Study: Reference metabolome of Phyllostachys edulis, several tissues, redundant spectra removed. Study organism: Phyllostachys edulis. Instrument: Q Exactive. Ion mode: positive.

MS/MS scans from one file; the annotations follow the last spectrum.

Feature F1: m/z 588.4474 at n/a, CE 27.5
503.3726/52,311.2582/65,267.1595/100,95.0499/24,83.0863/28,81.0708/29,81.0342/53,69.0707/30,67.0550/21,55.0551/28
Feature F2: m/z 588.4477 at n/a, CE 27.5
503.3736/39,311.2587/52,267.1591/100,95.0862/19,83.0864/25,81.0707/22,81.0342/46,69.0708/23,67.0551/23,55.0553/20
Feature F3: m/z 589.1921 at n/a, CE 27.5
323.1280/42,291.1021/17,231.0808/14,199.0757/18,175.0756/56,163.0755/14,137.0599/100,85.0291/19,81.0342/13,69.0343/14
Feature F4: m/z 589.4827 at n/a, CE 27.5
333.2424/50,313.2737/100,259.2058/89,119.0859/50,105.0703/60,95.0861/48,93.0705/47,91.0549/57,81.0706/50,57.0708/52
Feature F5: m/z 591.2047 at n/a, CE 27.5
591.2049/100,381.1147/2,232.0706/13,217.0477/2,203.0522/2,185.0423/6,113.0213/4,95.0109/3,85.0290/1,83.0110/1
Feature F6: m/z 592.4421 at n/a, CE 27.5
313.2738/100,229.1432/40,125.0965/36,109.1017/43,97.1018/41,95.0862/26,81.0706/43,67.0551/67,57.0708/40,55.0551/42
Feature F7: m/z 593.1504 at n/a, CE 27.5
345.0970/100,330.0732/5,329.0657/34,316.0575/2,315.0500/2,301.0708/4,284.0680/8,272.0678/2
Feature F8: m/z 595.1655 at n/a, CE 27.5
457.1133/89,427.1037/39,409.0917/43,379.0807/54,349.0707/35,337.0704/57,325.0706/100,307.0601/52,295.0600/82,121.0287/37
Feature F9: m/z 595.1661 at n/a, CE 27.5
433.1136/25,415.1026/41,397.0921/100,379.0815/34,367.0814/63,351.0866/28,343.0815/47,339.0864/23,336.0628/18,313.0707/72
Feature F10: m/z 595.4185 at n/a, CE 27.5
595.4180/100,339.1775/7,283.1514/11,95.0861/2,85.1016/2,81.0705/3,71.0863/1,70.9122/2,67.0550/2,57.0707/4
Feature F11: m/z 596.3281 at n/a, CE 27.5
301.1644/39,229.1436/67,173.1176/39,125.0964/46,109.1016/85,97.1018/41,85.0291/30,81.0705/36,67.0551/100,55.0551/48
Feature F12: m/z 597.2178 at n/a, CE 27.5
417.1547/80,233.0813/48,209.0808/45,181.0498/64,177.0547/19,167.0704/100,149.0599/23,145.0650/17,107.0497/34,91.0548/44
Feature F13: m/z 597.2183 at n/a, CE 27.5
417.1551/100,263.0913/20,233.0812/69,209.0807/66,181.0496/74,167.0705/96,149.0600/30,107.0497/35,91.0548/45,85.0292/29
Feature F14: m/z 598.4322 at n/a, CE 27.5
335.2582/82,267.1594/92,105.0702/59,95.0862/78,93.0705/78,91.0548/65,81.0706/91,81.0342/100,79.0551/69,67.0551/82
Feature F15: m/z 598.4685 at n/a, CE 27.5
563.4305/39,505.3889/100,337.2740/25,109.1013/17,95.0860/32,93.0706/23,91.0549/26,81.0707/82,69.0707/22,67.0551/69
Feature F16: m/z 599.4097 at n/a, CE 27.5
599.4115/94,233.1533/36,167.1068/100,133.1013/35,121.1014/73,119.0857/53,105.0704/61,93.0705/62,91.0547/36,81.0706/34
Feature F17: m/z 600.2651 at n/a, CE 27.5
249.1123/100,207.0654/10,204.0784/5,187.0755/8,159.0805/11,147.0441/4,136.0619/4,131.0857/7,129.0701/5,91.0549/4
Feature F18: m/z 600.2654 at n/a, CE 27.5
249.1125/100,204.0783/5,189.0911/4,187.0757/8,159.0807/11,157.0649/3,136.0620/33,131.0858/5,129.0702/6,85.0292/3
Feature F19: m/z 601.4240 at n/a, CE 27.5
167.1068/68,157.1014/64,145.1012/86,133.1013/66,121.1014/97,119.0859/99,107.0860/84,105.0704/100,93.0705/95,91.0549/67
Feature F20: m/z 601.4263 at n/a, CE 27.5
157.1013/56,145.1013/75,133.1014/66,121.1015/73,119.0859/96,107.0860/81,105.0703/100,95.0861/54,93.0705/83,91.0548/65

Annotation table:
F1 (588.4474): Ion C32H62NO8+, likely [M+NH4]+ of C32H58O8; structure open.
Peaks: 503.3726 C31H51O5+ | 311.2582 C19H35O3+ | 267.1595 C15H23O4+ | 95.0499 C6H7O+ | 83.0863 C6H11+ | 81.0708 C6H9+ | 81.0342 C5H5O+ | 69.0707 C5H9+ | 67.0550 C5H7+ | 55.0551 C4H7+
F2 (588.4477): Ion C32H62NO8+, likely [M+NH4]+ of C32H58O8; structure open.
Peaks: 503.3736 C31H51O5+ | 311.2587 C19H35O3+ | 267.1591 C15H23O4+ | 95.0862 C7H11+ | 83.0864 C6H11+ | 81.0707 C6H9+ | 81.0342 C5H5O+ | 69.0708 C5H9+ | 67.0551 C5H7+ | 55.0553 C4H7+
F3 (589.1921): Ion formula C29H33O13+; adduct and structure open.
Peaks: 323.1280 C20H19O4+ | 291.1021 C19H15O3+ | 231.0808 C17H11O+ | 199.0757 C13H11O2+ | 175.0756 C11H11O2+ | 163.0755 C10H11O2+ | 137.0599 C8H9O2+ | 85.0291 C4H5O2+ | 81.0342 C5H5O+ | 69.0343 C4H5O+
F4 (589.4827): Ion C37H65O5+, likely [M+H]+ of C37H64O5; structure open.
Peaks: 333.2424 C21H33O3+ | 313.2737 C19H37O3+ | 259.2058 C18H27O+ | 119.0859 C9H11+ | 105.0703 C8H9+ | 95.0861 C7H11+ | 93.0705 C7H9+ | 91.0549 C7H7+ | 81.0706 C6H9+ | 57.0708 C4H9+
F5 (591.2047): Ion C27H36NaO13+, likely [M+Na]+ of C27H36O13; structure open.
Candidates for C27H36O13 [M+Na]+, with the chance of each: 0.06 Citrusin B, COc1cc(C(O)C(CO)Oc2c(OC)cc(C=CCO)cc2OC)ccc1OC1OC(CO)C(O)C(O)C1O | 0.05 COc1cc(C(O)C(COC2OC(CO)C(O)C(O)C2O)Oc2c(OC)cc(C=CCO)cc2OC)ccc1O | 0.05 Guaiacylglycerol beta-sinapyl ether 7-O-glucoside, COc1cc(C(OC2OC(CO)C(O)C(O)C2O)C(CO)Oc2c(OC)cc(C=CCO)cc2OC)ccc1O | 0.84 other
Peaks: 591.2049 C27H36NaO13+ precursor | 232.0706 C11H13NaO4+• | 217.0477 C10H10NaO4+ | 203.0522 C6H12NaO6+ | 185.0423 C6H10NaO5+ | 113.0213 C3H6NaO3+ | 95.0109 C3H4NaO2+ | 85.0290 C4H5O2+ | 83.0110 C2H4NaO2+
F6 (592.4421): Ion C31H62NO9+, likely [M+NH4]+ of C31H58O9; structure open.
Peaks: 313.2738 C19H37O3+ | 229.1432 C12H21O4+ | 125.0965 C8H13O+ | 109.1017 C8H13+ | 97.1018 C7H13+ | 95.0862 C7H11+ | 81.0706 C6H9+ | 67.0551 C5H7+ | 57.0708 C4H9+ | 55.0551 C4H7+
F7 (593.1504): Ion C27H29O15+, likely [M+H]+ of C27H28O15; structure open.
Candidates for C27H28O15 [M+H]+, with the chance of each: 0.16 COc1cc(O)c2c(=O)c(OC3OC(COC(=O)CC(=O)O)C(O)C(O)C3O)c(-c3ccc(OC)c(OC)c3)oc2c1 (in silico) | 0.84 other
Peaks: 345.0970 C18H17O7+ | 329.0657 C17H13O7+
F8 (595.1655): Neutral formula C27H30O15 ([M+H]+); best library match Vicenin 2, SMILES O=c1cc(-c2ccc(O)cc2)oc2c(C3OC(CO)C(O)C(O)C3O)c(O)c(C3OC(CO)C(O)C(O)C3O)c(O)c12. The spectrum does not separate it from 5,7-dihydroxy-3-(4-hydroxyphenyl)-6,8-bis[3,4,5-trihydroxy-6-(hydroxymethyl)oxan-2-yl]chromen-4-one (O=c1c(-c2ccc(O)cc2)coc2c(C3OC(CO)C(O)C(O)C3O)c(O)c(C3OC(CO)C(O)C(O)C3O)c(O)c12).
Peaks: 457.1133 C23H21O10+ | 427.1037 C22H19O9+ | 337.0704 C19H13O6+ | 325.0706 C18H13O6+ | 307.0601 C18H11O5+ | 295.0600 C17H11O5+ | 121.0287 C7H5O2+
F9 (595.1661): Tentative: Saponarin (C27H30O15, [M+H]+), Oc1ccc(-c2cc(=O)c3c(O)c(C4OC(CO)C(O)C(O)C4O)c(OC4OC(CO)C(O)C(O)C4O)cc3o2)cc1, or a close isomer.
Peaks: 433.1136 C21H21O10+ | 415.1026 C21H19O9+ | 397.0921 C21H17O8+ | 367.0814 C20H15O7+ | 351.0866 C20H15O6+ | 343.0815 C18H15O7+ | 313.0707 C17H13O6+
F10 (595.4185): Ion C32H60NaO8+, likely [M+Na]+ of C32H60O8; structure open.
Peaks: 595.4180 C32H60NaO8+ precursor | 339.1775 C16H28NaO6+ | 283.1514 C13H24NaO5+ | 95.0861 C7H11+ | 85.1016 C6H13+ | 81.0705 C6H9+ | 71.0863 C5H11+ | 67.0550 C5H7+ | 57.0707 C4H9+
F11 (596.3281): Ion C27H50NO13+, likely [M+NH4]+ of C27H46O13; structure open.
Peaks: 301.1644 C15H25O6+ | 229.1436 C12H21O4+ | 173.1176 C9H17O3+ | 125.0964 C8H13O+ | 109.1016 C8H13+ | 97.1018 C7H13+ | 85.0291 C4H5O2+ | 81.0705 C6H9+ | 67.0551 C5H7+ | 55.0551 C4H7+
F12 (597.2178): Ion C28H37O14+, likely [M+H]+ of C28H36O14; structure open.
Candidates for C28H36O14 [M+H]+, with the chance of each: 0.19 COc1cc(C2OCC3(OC4OC(CO)C(O)C(O)C4O)C(c4cc(OC)c(O)c(OC)c4)OCC23)cc(OC)c1O | 0.05 COc1cc(C2OCC3(O)C(c4cc(OC)c(OC5OC(CO)C(O)C(O)C5O)c(OC)c4)OCC23)cc(OC)c1O (in silico) | 0.05 COc1cc(C2OCC3C(c4cc(OC)c(OC5OC(CO)C(O)C(O)C5O)c(OC)c4)OCC23O)cc(OC)c1O (in silico) | 0.71 other
Peaks: 417.1547 C22H25O8+ | 233.0813 C13H13O4+ | 209.0808 C11H13O4+ | 181.0498 C9H9O4+ | 177.0547 C10H9O3+ | 167.0704 C9H11O3+ | 149.0599 C9H9O2+ | 145.0650 C10H9O+ | 107.0497 C7H7O+ | 91.0548 C7H7+
F13 (597.2183): Ion C28H37O14+, likely [M+H]+ of C28H36O14; structure open.
Candidates for C28H36O14 [M+H]+, with the chance of each: 0.21 COc1cc(C2OCC3(OC4OC(CO)C(O)C(O)C4O)C(c4cc(OC)c(O)c(OC)c4)OCC23)cc(OC)c1O | 0.05 COc1cc(C2OCC3(O)C(c4cc(OC)c(OC5OC(CO)C(O)C(O)C5O)c(OC)c4)OCC23)cc(OC)c1O (in silico) | 0.03 COc1cc(C2OCC3C(c4cc(OC)c(OC5OC(CO)C(O)C(O)C5O)c(OC)c4)OCC23O)cc(OC)c1O (in silico) | 0.71 other
Peaks: 417.1551 C22H25O8+ | 263.0913 C14H15O5+ | 233.0812 C13H13O4+ | 209.0807 C11H13O4+ | 181.0496 C9H9O4+ | 167.0705 C9H11O3+ | 149.0600 C9H9O2+ | 107.0497 C7H7O+ | 91.0548 C7H7+ | 85.0292 C4H5O2+
F14 (598.4322): Ion C33H60NO8+, likely [M+NH4]+ of C33H56O8; structure open.
Peaks: 335.2582 C21H35O3+ | 267.1594 C15H23O4+ | 105.0702 C8H9+ | 95.0862 C7H11+ | 93.0705 C7H9+ | 91.0548 C7H7+ | 81.0706 C6H9+ | 81.0342 C5H5O+ | 79.0551 C6H7+ | 67.0551 C5H7+
F15 (598.4685): Ion C34H64NO7+, likely [M+NH4]+ of C34H60O7; structure open.
Peaks: 563.4305 C34H59O6+ | 505.3889 C31H53O5+ | 337.2740 C21H37O3+ | 109.1013 C8H13+ | 95.0860 C7H11+ | 93.0706 C7H9+ | 91.0549 C7H7+ | 81.0707 C6H9+ | 69.0707 C5H9+ | 67.0551 C5H7+
F16 (599.4097): Ion formula C40H55O4+; adduct and structure open.
Peaks: 599.4115 C40H55O4+ precursor | 233.1533 C15H21O2+ | 167.1068 C10H15O2+ | 133.1013 C10H13+ | 121.1014 C9H13+ | 119.0857 C9H11+ | 105.0704 C8H9+ | 93.0705 C7H9+ | 91.0547 C7H7+ | 81.0706 C6H9+
F17 (600.2651): Ion C28H42NO13+, likely [M+NH4]+ of C28H38O13; structure open.
Candidates for C28H38O13 [M+NH4]+, with the chance of each: 0.26 Lyoniresinol 9'-glucoside, COc1cc(C2c3c(cc(OC)c(O)c3OC)CC(CO)C2COC2OC(CO)C(O)C(O)C2O)cc(OC)c1O | 0.07 Lyoniresinol 9-glucoside, COc1cc(C2c3c(cc(OC)c(O)c3OC)CC(COC3OC(CO)C(O)C(O)C3O)C2CO)cc(OC)c1O | 0.67 other
Peaks: 249.1123 C14H17O4+ | 207.0654 C11H11O4+ | 187.0755 C12H11O2+ | 159.0805 C11H11O+ | 131.0857 C10H11+ | 129.0701 C10H9+ | 91.0549 C7H7+
F18 (600.2654): Ion C28H42NO13+, likely [M+NH4]+ of C28H38O13; structure open.
Candidates for C28H38O13 [M+NH4]+, with the chance of each: 0.26 Lyoniresinol 9'-glucoside, COc1cc(C2c3c(cc(OC)c(O)c3OC)CC(CO)C2COC2OC(CO)C(O)C(O)C2O)cc(OC)c1O | 0.07 Lyoniresinol 9-glucoside, COc1cc(C2c3c(cc(OC)c(O)c3OC)CC(COC3OC(CO)C(O)C(O)C3O)C2CO)cc(OC)c1O | 0.67 other
Peaks: 249.1125 C14H17O4+ | 189.0911 C12H13O2+ | 187.0757 C12H11O2+ | 159.0807 C11H11O+ | 131.0858 C10H11+ | 129.0702 C10H9+
F19 (601.4240): Ion formula C40H57O4+; adduct and structure open.
Peaks: 167.1068 C10H15O2+ | 157.1014 C12H13+ | 145.1012 C11H13+ | 133.1013 C10H13+ | 121.1014 C9H13+ | 119.0859 C9H11+ | 107.0860 C8H11+ | 105.0704 C8H9+ | 93.0705 C7H9+ | 91.0549 C7H7+
F20 (601.4263): Ion formula C40H57O4+; adduct and structure open.
Peaks: 157.1013 C12H13+ | 145.1013 C11H13+ | 133.1014 C10H13+ | 121.1015 C9H13+ | 119.0859 C9H11+ | 107.0860 C8H11+ | 105.0703 C8H9+ | 95.0861 C7H11+ | 93.0705 C7H9+ | 91.0548 C7H7+
